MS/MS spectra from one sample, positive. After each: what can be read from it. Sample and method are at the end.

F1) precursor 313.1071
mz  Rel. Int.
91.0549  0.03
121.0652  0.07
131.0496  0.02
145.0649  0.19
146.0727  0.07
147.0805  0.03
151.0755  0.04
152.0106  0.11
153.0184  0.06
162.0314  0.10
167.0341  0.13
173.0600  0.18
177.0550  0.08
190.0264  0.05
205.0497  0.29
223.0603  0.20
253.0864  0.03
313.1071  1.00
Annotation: The ion is C18H17O5+. CE 27.5.
Peak formulas, by exact mass: 91.0549 = C7H7+ | 121.0652 = C8H9O+ | 131.0496 = C9H7O+ | 145.0649 = C10H9O+ | 146.0727 = C10H10O+• | 147.0805 = C10H11O+ | 151.0755 = C9H11O2+ | 152.0106 = C7H4O4+• | 153.0184 = C7H5O4+ | 162.0314 = C9H6O3+• | 167.0341 = C8H7O4+ | 173.0600 = C11H9O2+ | 177.0550 = C10H9O3+ | 190.0264 = C10H6O4+• | 205.0497 = C11H9O4+ | 223.0603 = C11H11O5+ loss of C7H6 | 253.0864 = C16H13O3+ loss of C2H4O2 | 313.1071 = C18H17O5+ precursor

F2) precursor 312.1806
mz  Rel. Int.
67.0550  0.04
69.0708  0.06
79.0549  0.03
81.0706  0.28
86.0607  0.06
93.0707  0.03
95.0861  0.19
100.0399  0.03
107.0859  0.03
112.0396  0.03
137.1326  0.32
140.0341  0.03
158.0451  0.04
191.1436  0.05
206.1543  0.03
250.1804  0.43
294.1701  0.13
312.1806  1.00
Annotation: The ion is C16H26NO5+. CE 27.5.
Peak formulas, by exact mass: 67.0550 = C5H7+ | 69.0708 = C5H9+ | 79.0549 = C6H7+ | 81.0706 = C6H9+ | 86.0607 = C4H8NO+ | 93.0707 = C7H9+ | 95.0861 = C7H11+ | 100.0399 = C4H6NO2+ | 107.0859 = C8H11+ | 112.0396 = C5H6NO2+ | 137.1326 = C10H17+ | 140.0341 = C6H6NO3+ | 158.0451 = C6H8NO4+ | 191.1436 = C13H19O+ | 206.1543 = C13H20NO+ | 250.1804 = C15H24NO2+ loss of CH2O3 | 294.1701 = C16H24NO4+ loss of H2O | 312.1806 = C16H26NO5+ precursor

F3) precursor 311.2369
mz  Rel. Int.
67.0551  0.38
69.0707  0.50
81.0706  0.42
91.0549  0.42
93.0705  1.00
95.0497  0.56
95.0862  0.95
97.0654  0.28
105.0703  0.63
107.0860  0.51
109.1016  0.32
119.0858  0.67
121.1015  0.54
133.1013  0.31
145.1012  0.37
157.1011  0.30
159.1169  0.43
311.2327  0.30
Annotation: The ion is C22H31O+. CE 27.5.
Candidates, with the chance of each: Desogestrel, C#CC1(O)CCC2C3CCC4=CCCCC4C3C(=C)CC21CC as [M+H]+ (7%) | CC(C=CC=C(C)C1=CC2=C(C)CCCC2(C)CCC1)=CC=O as [M+H]+ (7%) | CC(C=CC=C(C)C1=CC2=C(CCC1)CCCC2(C)C)=CC=O as [M+H]+ (6%) | CC12Cc3cocc3CC1CCC1C2CCC2(C)C1CCC2(C)O as [M+H-H2O]+ (4%) | other (76%)
Peak formulas, by exact mass: 67.0551 = C5H7+ | 69.0707 = C5H9+ | 81.0706 = C6H9+ | 91.0549 = C7H7+ | 93.0705 = C7H9+ | 95.0497 = C6H7O+ | 95.0862 = C7H11+ | 97.0654 = C6H9O+ | 105.0703 = C8H9+ | 107.0860 = C8H11+ | 109.1016 = C8H13+ | 119.0858 = C9H11+ | 121.1015 = C9H13+ | 133.1013 = C10H13+ | 145.1012 = C11H13+ | 157.1011 = C12H13+ | 159.1169 = C12H15+

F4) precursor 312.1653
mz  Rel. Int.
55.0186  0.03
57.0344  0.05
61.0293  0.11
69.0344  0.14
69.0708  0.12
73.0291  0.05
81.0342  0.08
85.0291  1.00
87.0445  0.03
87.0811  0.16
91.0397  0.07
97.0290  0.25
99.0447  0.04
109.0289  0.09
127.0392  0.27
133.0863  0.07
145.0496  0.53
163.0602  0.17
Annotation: C12H26NO8+; most likely C12H22O8 as [M+NH4]+. No structure assigned. CE 27.5.
Peak formulas, by exact mass: 57.0344 = C3H5O+ | 61.0293 = C2H5O2+ | 69.0344 = C4H5O+ | 69.0708 = C5H9+ | 73.0291 = C3H5O2+ | 81.0342 = C5H5O+ | 85.0291 = C4H5O2+ | 87.0811 = C5H11O+ | 91.0397 = C3H7O3+ | 97.0290 = C5H5O2+ | 109.0289 = C6H5O2+ | 127.0392 = C6H7O3+ | 133.0863 = C6H13O3+ | 145.0496 = C6H9O4+ | 163.0602 = C6H11O5+

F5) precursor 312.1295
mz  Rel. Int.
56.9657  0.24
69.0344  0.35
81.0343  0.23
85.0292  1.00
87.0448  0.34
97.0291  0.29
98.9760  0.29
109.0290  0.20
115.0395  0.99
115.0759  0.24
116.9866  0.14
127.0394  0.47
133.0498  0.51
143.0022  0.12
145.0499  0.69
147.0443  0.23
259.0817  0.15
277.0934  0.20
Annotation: C11H22NO9+; most likely C11H18O9 as [M+NH4]+. No structure assigned. CE 27.5.
Peak formulas, by exact mass: 69.0344 = C4H5O+ | 81.0343 = C5H5O+ | 85.0292 = C4H5O2+ | 87.0448 = C4H7O2+ | 97.0291 = C5H5O2+ | 109.0290 = C6H5O2+ | 115.0395 = C5H7O3+ | 115.0759 = C6H11O2+ | 127.0394 = C6H7O3+ | 133.0498 = C5H9O4+ | 145.0499 = C6H9O4+ | 147.0443 = C9H7O2+ | 259.0817 = C11H15O7+ loss of 2 H2O + NH3

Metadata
Study organism: Biancaea decapetala
Acquired on: Q Exactive
Data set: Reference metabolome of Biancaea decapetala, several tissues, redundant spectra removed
